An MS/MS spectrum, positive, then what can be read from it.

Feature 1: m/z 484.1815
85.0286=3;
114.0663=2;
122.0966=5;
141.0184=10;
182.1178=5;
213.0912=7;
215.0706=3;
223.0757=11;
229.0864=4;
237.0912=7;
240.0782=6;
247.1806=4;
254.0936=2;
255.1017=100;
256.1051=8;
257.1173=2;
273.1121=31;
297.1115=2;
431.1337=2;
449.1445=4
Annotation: C22H30NO11+; most likely C22H26O11 as [M+NH4]+. No structure assigned. Confidence 0.98. Retention 3.0 min.
Peak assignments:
  141.0184 C6H5O4+
  182.1178 C10H16NO2+
  213.0912 C14H13O2+
  223.0757 C15H11O2+
  237.0912 C16H13O2+
  255.1017 C16H15O3+
  273.1121 C16H17O4+
  449.1445 C22H25O10+ (H2O + NH3 lost)

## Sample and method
Organism or sample type: Homo sapiens
Instrument: Q Exactive
Material: urine
Extract: methanol
Clinical group: healthy
Method: C18 positive ESI, Q Exactive
Dataset: Amerindians UrbanizationGradient
